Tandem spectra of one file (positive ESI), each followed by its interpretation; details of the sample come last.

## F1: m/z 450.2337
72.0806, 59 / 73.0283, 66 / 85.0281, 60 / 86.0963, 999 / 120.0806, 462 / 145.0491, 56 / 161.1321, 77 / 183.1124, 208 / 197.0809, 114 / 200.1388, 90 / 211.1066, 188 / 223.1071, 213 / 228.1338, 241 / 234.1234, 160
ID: The ion is C21H32N5O6+. Likely class: Polypeptides. Retention 263 s.
Assigned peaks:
m/z 234.1234 C12H16N3O2+
m/z 228.1338 C10H18N3O3+
m/z 223.1071 C11H15N2O3+
m/z 211.1066 C10H15N2O3+
m/z 200.1388 C9H18N3O2+
m/z 183.1124 C9H15N2O2+
m/z 161.1321 C12H17+
m/z 145.0491 C6H9O4+
m/z 120.0806 C8H10N+
m/z 86.0963 C5H12N+
m/z 85.0281 C4H5O2+
m/z 73.0283 C3H5O2+
m/z 72.0806 C4H10N+

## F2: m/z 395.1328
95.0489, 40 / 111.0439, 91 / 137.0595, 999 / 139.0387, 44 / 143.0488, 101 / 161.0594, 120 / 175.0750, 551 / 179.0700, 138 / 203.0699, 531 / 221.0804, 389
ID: The ion is C19H23O9+. Retention 283 s.
Assigned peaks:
m/z 221.0804 C12H13O4+
m/z 203.0699 C12H11O3+
m/z 179.0700 C10H11O3+
m/z 175.0750 C11H11O2+
m/z 161.0594 C10H9O2+
m/z 143.0488 C10H7O+
m/z 139.0387 C7H7O3+
m/z 137.0595 C8H9O2+
m/z 111.0439 C6H7O2+
m/z 95.0489 C6H7O+

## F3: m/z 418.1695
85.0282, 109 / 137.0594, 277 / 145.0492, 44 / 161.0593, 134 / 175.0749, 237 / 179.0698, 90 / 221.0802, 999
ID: Likely formula C18H24O10 ([M+NH4]+, ion C18H28NO10+). Retention 233 s.
Assigned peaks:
m/z 221.0802 C12H13O4+
m/z 179.0698 C10H11O3+
m/z 175.0749 C11H11O2+
m/z 161.0593 C10H9O2+
m/z 145.0492 C6H9O4+
m/z 137.0594 C8H9O2+
m/z 85.0282 C4H5O2+

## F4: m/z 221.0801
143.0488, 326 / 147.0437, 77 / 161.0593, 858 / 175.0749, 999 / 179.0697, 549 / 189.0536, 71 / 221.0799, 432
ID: The ion is C12H13O4+. Co-elutes with F3, which gives this ion as a fragment: possibly formed in the source. Retention 235 s.
Assigned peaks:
m/z 221.0799 precursor
m/z 189.0536 C11H9O3+ (CH4O lost)
m/z 179.0697 C10H11O3+ (C2H2O lost)
m/z 175.0749 C11H11O2+ (CH2O2 lost)
m/z 161.0593 C10H9O2+ (C2H4O2 lost)
m/z 147.0437 C9H7O2+ (C3H6O2 lost)
m/z 143.0488 C10H7O+ (C2H6O3 lost)

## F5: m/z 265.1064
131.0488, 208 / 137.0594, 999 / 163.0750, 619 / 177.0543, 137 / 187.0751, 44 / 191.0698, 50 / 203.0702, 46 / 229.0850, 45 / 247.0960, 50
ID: The ion is C14H17O5+. Retention 277 s.
Assigned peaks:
m/z 247.0960 C14H15O4+ (H2O lost)
m/z 229.0850 C14H13O3+ (2 H2O lost)
m/z 203.0702 C12H11O3+ (C2H6O2 lost)
m/z 191.0698 C11H11O3+ (C3H6O2 lost)
m/z 187.0751 C12H11O2+ (C2H6O3 lost)
m/z 177.0543 C10H9O3+ (C4H8O2 lost)
m/z 163.0750 C10H11O2+
m/z 137.0594 C8H9O2+
m/z 131.0488 C9H7O+

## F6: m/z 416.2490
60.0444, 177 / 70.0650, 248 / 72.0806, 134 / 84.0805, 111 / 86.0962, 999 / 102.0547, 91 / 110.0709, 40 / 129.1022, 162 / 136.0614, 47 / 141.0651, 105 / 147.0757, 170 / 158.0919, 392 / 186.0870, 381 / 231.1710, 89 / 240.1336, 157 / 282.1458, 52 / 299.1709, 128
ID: Likely formula C18H33N5O6 ([M+H]+, ion C18H34N5O6+). Retention 225 s.
Assigned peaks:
m/z 299.1709 C13H23N4O4+
m/z 240.1336 C11H18N3O3+
m/z 186.0870 C7H12N3O3+
m/z 158.0919 C6H12N3O2+
m/z 147.0757 C5H11N2O3+
m/z 141.0651 C6H9N2O2+
m/z 136.0614 C5H6N5+
m/z 129.1022 C6H13N2O+
m/z 110.0709 C5H8N3+
m/z 102.0547 C4H8NO2+
m/z 86.0962 C5H12N+
m/z 84.0805 C5H10N+
m/z 72.0806 C4H10N+
m/z 70.0650 C4H8N+
m/z 60.0444 C2H6NO+
Structure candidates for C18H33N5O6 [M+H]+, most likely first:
CCC(C)C(NC(=O)C(C)NC(=O)C(N)CC(N)=O)C(=O)NC(C(=O)O)C(C)C (in silico): 14%
CC(C)CC(NC(=O)C(C)NC(=O)C(N)CC(N)=O)C(=O)NC(C(=O)O)C(C)C (in silico): 4%
other: 82%

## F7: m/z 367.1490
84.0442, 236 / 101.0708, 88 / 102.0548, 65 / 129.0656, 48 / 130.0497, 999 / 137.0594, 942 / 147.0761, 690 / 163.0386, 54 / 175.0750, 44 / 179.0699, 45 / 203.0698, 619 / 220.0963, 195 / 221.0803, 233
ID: Likely formula C17H22N2O7 ([M+H]+, ion C17H23N2O7+). Retention 250 s.
Assigned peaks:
m/z 221.0803 C12H13O4+
m/z 220.0963 C12H14NO3+
m/z 203.0698 C12H11O3+
m/z 179.0699 C10H11O3+
m/z 175.0750 C11H11O2+
m/z 163.0386 C9H7O3+
m/z 147.0761 C5H11N2O3+
m/z 137.0594 C8H9O2+
m/z 130.0497 C5H8NO3+
m/z 129.0656 C5H9N2O2+
m/z 102.0548 C4H8NO2+
m/z 101.0708 C4H9N2O+
m/z 84.0442 C4H6NO+

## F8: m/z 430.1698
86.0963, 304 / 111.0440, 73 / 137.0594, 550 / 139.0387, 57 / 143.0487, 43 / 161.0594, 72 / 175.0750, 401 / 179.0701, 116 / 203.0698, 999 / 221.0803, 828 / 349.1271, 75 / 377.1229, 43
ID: The ion is C19H28NO10+. Retention 284 s.
Assigned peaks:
m/z 377.1229 C19H21O8+ (2 H2O + NH3 lost)
m/z 349.1271 C18H21O7+ (CH7NO3 lost)
m/z 221.0803 C12H13O4+
m/z 203.0698 C12H11O3+
m/z 179.0701 C10H11O3+
m/z 175.0750 C11H11O2+
m/z 161.0594 C10H9O2+
m/z 143.0487 C10H7O+
m/z 139.0387 C7H7O3+
m/z 137.0594 C8H9O2+
m/z 111.0440 C6H7O2+

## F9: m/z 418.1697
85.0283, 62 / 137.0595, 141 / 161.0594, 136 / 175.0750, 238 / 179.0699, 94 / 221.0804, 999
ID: Likely formula C18H24O10 ([M+NH4]+, ion C18H28NO10+). Retention 262 s.
Assigned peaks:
m/z 221.0804 C12H13O4+
m/z 179.0699 C10H11O3+
m/z 175.0750 C11H11O2+
m/z 161.0594 C10H9O2+
m/z 137.0595 C8H9O2+
m/z 85.0283 C4H5O2+

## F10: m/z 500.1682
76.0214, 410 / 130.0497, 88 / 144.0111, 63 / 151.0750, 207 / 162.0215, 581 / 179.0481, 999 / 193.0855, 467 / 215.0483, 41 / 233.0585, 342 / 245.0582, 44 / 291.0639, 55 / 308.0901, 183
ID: Likely formula C21H29N3O9S ([M+H]+, ion C21H30N3O9S+). Retention 227 s.
Assigned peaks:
m/z 308.0901 C10H18N3O6S+
m/z 245.0582 C9H13N2O4S+
m/z 193.0855 C11H13O3+
m/z 162.0215 C5H8NO3S+
m/z 151.0750 C9H11O2+
m/z 144.0111 C5H6NO2S+
m/z 130.0497 C5H8NO3+
m/z 76.0214 C2H6NS+

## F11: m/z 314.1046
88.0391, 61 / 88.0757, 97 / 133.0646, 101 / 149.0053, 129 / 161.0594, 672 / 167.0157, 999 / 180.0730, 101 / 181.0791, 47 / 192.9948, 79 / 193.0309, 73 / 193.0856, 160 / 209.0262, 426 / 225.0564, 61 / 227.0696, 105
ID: The ion is C14H20NO5S+. Retention 243 s.
Assigned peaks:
m/z 227.0696 C14H11O3+ (H9NO2S lost)
m/z 209.0262 C10H9O3S+
m/z 193.0856 C11H13O3+
m/z 193.0309 C10H9O2S+
m/z 167.0157 C8H7O2S+
m/z 161.0594 C10H9O2+
m/z 149.0053 C8H5OS+
m/z 133.0646 C9H9O+
m/z 88.0757 C4H10NO+
m/z 88.0391 C3H6NO2+

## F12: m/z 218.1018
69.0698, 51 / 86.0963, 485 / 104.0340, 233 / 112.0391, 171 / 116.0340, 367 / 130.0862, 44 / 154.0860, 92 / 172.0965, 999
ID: Likely formula C9H15NO5 ([M+H]+, ion C9H16NO5+). Retention 265 s.
Assigned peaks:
m/z 172.0965 C8H14NO3+ (CH2O2 lost)
m/z 154.0860 C8H12NO2+ (CH2O2 + H2O lost)
m/z 130.0862 C6H12NO2+ (C3H4O3 lost)
m/z 116.0340 C4H6NO3+
m/z 112.0391 C5H6NO2+
m/z 104.0340 C3H6NO3+
m/z 86.0963 C5H12N+
m/z 69.0698 C5H9+
Structure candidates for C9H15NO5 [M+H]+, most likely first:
2-[(2-carboxyacetyl)amino]-4-methylpentanoic acid, CC(C)CC(NC(=O)CC(=O)O)C(=O)O (in silico): 20%
other: 80%

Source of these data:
Species: Nicotiana benthamiana
Acquired on: Q Exactive
Preparation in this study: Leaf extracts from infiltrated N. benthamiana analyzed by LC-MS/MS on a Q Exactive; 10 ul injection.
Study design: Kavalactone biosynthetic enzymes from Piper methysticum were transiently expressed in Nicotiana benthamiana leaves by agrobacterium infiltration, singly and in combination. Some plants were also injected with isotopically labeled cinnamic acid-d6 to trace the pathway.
Treatment: cinnamic acid-d6 injection
Genotype: expressing PmSPS1 and PmSPS2
Material: leaf
Dataset: Kava enzyme expression in Nicotiana benthamiana
Repository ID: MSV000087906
